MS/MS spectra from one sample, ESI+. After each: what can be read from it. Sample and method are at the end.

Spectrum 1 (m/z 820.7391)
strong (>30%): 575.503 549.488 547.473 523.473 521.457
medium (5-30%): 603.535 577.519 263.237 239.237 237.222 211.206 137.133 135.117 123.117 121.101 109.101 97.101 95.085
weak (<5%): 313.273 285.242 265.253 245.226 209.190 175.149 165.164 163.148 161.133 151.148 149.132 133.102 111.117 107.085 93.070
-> Level 3: TG 48:2 | C51H94O6 | [M+NH4]+. Retention time: 1624 s.
Fragment ions: 95.085: C7H11+; 97.101: C7H13+; 109.101: C8H13+; 111.117: C8H15+; 121.101: C9H13+; 123.117: C9H15+; 135.117: C10H15+; 137.133: C10H17+; 211.206: C14H27O+; 237.222: C16H29O+; 239.237: C16H31O+; 263.237: C18H31O+; 265.253: C18H33O+; 285.242: C17H33O3+; 313.273: C19H37O3+; 521.457: C33H61O4+; 523.473: C33H63O4+; 547.473: C35H63O4+; 549.488: C35H65O4+; 575.503: C37H67O4+; 577.519: C37H69O4+; 603.535: C39H71O4+

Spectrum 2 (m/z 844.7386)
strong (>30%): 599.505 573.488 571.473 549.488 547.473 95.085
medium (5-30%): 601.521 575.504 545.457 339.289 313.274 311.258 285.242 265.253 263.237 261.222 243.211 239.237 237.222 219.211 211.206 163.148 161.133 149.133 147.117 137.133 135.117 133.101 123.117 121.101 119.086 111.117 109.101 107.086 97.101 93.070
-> [M+NH4]+ of TG 50:4, C53H94O6 (rule-based lipid annotation). Retention time: 1604 s.
Fragment ions: 93.070: C7H9+; 95.085: C7H11+; 97.101: C7H13+; 107.086: C8H11+; 109.101: C8H13+; 111.117: C8H15+; 119.086: C9H11+; 121.101: C9H13+; 123.117: C9H15+; 133.101: C10H13+; 135.117: C10H15+; 137.133: C10H17+; 147.117: C11H15+; 149.133: C11H17+; 161.133: C12H17+; 163.148: C12H19+; 211.206: C14H27O+; 219.211: C16H27+; 237.222: C16H29O+; 239.237: C16H31O+; 243.211: C18H27+; 261.222: C18H29O+; 263.237: C18H31O+; 265.253: C18H33O+; 285.242: C17H33O3+; 311.258: C19H35O3+; 313.274: C19H37O3+; 339.289: C21H39O3+; 545.457: C35H61O4+; 547.473: C35H63O4+; 549.488: C35H65O4+; 571.473: C37H63O4+; 573.488: C37H65O4+; 575.504: C37H67O4+; 599.505: C39H67O4+; 601.521: C39H69O4+

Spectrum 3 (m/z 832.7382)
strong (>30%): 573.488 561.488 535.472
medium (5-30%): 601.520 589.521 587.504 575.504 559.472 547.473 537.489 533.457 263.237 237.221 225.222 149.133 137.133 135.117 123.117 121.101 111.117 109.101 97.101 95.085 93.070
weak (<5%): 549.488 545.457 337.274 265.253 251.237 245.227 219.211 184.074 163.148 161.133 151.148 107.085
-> [M+NH4]+ of TG 49:3, C52H94O6 (rule-based lipid annotation). Sum composition; the individual chains are not resolved. Retention time: 1607 s.
Fragment ions: 93.070: C7H9+; 95.085: C7H11+; 97.101: C7H13+; 107.085: C8H11+; 109.101: C8H13+; 111.117: C8H15+; 121.101: C9H13+; 123.117: C9H15+; 135.117: C10H15+; 137.133: C10H17+; 149.133: C11H17+; 151.148: C11H19+; 163.148: C12H19+; 225.222: C15H29O+; 237.221: C16H29O+; 245.227: C18H29+; 263.237: C18H31O+; 533.457: C34H61O4+; 535.472: C34H63O4+; 537.489: C34H65O4+; 545.457: C35H61O4+; 547.473: C35H63O4+; 559.472: C36H63O4+; 561.488: C36H65O4+; 573.488: C37H65O4+; 575.504: C37H67O4+; 587.504: C38H67O4+; 589.521: C38H69O4+; 601.520: C39H69O4+

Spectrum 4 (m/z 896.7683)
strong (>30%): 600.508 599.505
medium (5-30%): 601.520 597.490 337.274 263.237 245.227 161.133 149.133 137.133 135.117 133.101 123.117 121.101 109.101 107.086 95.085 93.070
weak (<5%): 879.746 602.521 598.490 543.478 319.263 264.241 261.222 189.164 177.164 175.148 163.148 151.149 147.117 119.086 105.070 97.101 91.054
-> Level 3: TG 54:6 | C57H98O6 | [M+NH4]+. Retention time: 1598 s.
Fragment ions: 93.070: C7H9+; 95.085: C7H11+; 107.086: C8H11+; 109.101: C8H13+; 119.086: C9H11+; 121.101: C9H13+; 123.117: C9H15+; 133.101: C10H13+; 135.117: C10H15+; 137.133: C10H17+; 147.117: C11H15+; 149.133: C11H17+; 161.133: C12H17+; 163.148: C12H19+; 175.148: C13H19+; 245.227: C18H29+; 263.237: C18H31O+; 337.274: C21H37O3+; 597.490: C39H65O4+; 599.505: C39H67O4+; 601.520: C39H69O4+

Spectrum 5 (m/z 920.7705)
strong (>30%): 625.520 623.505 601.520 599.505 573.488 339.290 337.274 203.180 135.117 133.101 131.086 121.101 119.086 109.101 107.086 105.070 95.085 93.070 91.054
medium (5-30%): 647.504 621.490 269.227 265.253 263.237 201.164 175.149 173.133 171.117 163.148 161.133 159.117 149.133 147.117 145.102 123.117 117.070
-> Lipid: TG 56:8 (C59H98O6, [M+NH4]+). Retention time: 1596 s.
Fragment ions: 91.054: C7H7+; 93.070: C7H9+; 95.085: C7H11+; 105.070: C8H9+; 107.086: C8H11+; 109.101: C8H13+; 117.070: C9H9+; 119.086: C9H11+; 121.101: C9H13+; 123.117: C9H15+; 131.086: C10H11+; 133.101: C10H13+; 135.117: C10H15+; 145.102: C11H13+; 147.117: C11H15+; 149.133: C11H17+; 159.117: C12H15+; 161.133: C12H17+; 163.148: C12H19+; 171.117: C13H15+; 173.133: C13H17+; 175.149: C13H19+; 201.164: C15H21+; 203.180: C15H23+; 263.237: C18H31O+; 265.253: C18H33O+; 269.227: C20H29+; 337.274: C21H37O3+; 339.290: C21H39O3+; 573.488: C37H65O4+; 599.505: C39H67O4+; 601.520: C39H69O4+; 621.490: C41H65O4+; 623.505: C41H67O4+; 625.520: C41H69O4+; 647.504: C43H67O4+

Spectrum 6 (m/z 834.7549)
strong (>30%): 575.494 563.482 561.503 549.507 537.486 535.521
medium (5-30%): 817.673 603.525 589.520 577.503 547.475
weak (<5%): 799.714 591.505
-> [M+NH4]+ of TG 49:2, C52H96O6 (rule-based lipid annotation). Retention time: 1632 s.
Fragment ions: 537.486: C34H65O4+; 589.520: C38H69O4+

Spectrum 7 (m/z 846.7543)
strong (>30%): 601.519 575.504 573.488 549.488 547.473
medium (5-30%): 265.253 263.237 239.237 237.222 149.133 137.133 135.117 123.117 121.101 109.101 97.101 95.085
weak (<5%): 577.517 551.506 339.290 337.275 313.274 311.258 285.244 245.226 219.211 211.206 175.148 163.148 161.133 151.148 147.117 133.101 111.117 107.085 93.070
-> [M+NH4]+ of TG 50:3, C53H96O6 (rule-based lipid annotation). Retention time: 1626 s.
Fragment ions: 95.085: C7H11+; 97.101: C7H13+; 109.101: C8H13+; 111.117: C8H15+; 121.101: C9H13+; 123.117: C9H15+; 135.117: C10H15+; 137.133: C10H17+; 149.133: C11H17+; 163.148: C12H19+; 219.211: C16H27+; 237.222: C16H29O+; 239.237: C16H31O+; 245.226: C18H29+; 263.237: C18H31O+; 265.253: C18H33O+; 313.274: C19H37O3+; 547.473: C35H63O4+; 549.488: C35H65O4+; 573.488: C37H65O4+; 575.504: C37H67O4+; 601.519: C39H69O4+

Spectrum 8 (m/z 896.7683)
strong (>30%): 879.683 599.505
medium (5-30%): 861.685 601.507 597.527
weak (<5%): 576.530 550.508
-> [M+NH4]+ of TG 54:6, C57H98O6 (rule-based lipid annotation). Retention time: 1598 s.
Fragment ions: 597.527: C40H69O3+; 599.505: C39H67O4+

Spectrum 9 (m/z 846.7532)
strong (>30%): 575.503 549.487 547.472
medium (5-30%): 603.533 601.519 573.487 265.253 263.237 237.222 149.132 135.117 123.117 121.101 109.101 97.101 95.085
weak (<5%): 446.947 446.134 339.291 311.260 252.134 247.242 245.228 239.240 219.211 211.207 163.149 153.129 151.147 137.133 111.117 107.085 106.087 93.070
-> [M+NH4]+ of TG 50:3, C53H96O6 (rule-based lipid annotation). Retention time: 1617 s.
Fragment ions: 95.085: C7H11+; 97.101: C7H13+; 109.101: C8H13+; 121.101: C9H13+; 123.117: C9H15+; 135.117: C10H15+; 137.133: C10H17+; 149.132: C11H17+; 219.211: C16H27+; 237.222: C16H29O+; 263.237: C18H31O+; 265.253: C18H33O+; 547.472: C35H63O4+; 549.487: C35H65O4+; 573.487: C37H65O4+; 575.503: C37H67O4+; 601.519: C39H69O4+

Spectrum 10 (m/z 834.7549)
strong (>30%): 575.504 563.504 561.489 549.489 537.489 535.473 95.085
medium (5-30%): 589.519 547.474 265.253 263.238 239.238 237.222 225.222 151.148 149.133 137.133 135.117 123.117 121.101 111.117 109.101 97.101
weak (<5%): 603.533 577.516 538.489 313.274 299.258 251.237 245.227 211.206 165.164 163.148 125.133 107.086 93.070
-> Lipid: TG 49:2 (C52H96O6, [M+NH4]+). Retention time: 1631 s.
Fragment ions: 95.085: C7H11+; 97.101: C7H13+; 109.101: C8H13+; 111.117: C8H15+; 121.101: C9H13+; 123.117: C9H15+; 135.117: C10H15+; 137.133: C10H17+; 149.133: C11H17+; 151.148: C11H19+; 225.222: C15H29O+; 237.222: C16H29O+; 239.238: C16H31O+; 251.237: C17H31O+; 263.238: C18H31O+; 265.253: C18H33O+; 535.473: C34H63O4+; 537.489: C34H65O4+; 547.474: C35H63O4+; 549.489: C35H65O4+; 561.489: C36H65O4+; 563.504: C36H67O4+; 575.504: C37H67O4+; 589.519: C38H69O4+

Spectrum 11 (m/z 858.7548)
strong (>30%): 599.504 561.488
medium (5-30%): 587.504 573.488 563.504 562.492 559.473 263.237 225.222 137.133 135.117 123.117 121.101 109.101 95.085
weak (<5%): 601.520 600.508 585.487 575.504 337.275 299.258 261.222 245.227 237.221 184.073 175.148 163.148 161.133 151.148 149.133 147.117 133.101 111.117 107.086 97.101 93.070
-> Level 3: TG 51:4 | C54H96O6 | [M+NH4]+. Retention time: 1609 s.
Fragment ions: 93.070: C7H9+; 95.085: C7H11+; 97.101: C7H13+; 107.086: C8H11+; 109.101: C8H13+; 121.101: C9H13+; 123.117: C9H15+; 135.117: C10H15+; 137.133: C10H17+; 149.133: C11H17+; 161.133: C12H17+; 225.222: C15H29O+; 245.227: C18H29+; 263.237: C18H31O+; 559.473: C36H63O4+; 561.488: C36H65O4+; 563.504: C36H67O4+; 573.488: C37H65O4+; 587.504: C38H67O4+; 599.504: C39H67O4+

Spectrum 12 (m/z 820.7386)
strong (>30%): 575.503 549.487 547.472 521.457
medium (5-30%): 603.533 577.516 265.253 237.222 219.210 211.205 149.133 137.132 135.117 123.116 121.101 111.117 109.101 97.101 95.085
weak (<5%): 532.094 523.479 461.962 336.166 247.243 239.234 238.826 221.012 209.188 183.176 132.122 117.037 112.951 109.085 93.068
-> [M+NH4]+ of TG 48:2, C51H94O6 (rule-based lipid annotation). Retention time: 1616 s.
Fragment ions: 95.085: C7H11+; 97.101: C7H13+; 109.101: C8H13+; 111.117: C8H15+; 121.101: C9H13+; 123.116: C9H15+; 135.117: C10H15+; 137.132: C10H17+; 149.133: C11H17+; 211.205: C14H27O+; 237.222: C16H29O+; 247.243: C18H31+; 265.253: C18H33O+; 521.457: C33H61O4+; 547.472: C35H63O4+; 549.487: C35H65O4+; 575.503: C37H67O4+; 603.533: C39H71O4+

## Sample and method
Sample origin: Homo sapiens
Acquired on: LTQ Velos ETD
Sample: material: blood plasma; method: LC-MS/MS lipidomics, positive mode; clinical group: undiagnosed disease network participant (proband or relative)
Title: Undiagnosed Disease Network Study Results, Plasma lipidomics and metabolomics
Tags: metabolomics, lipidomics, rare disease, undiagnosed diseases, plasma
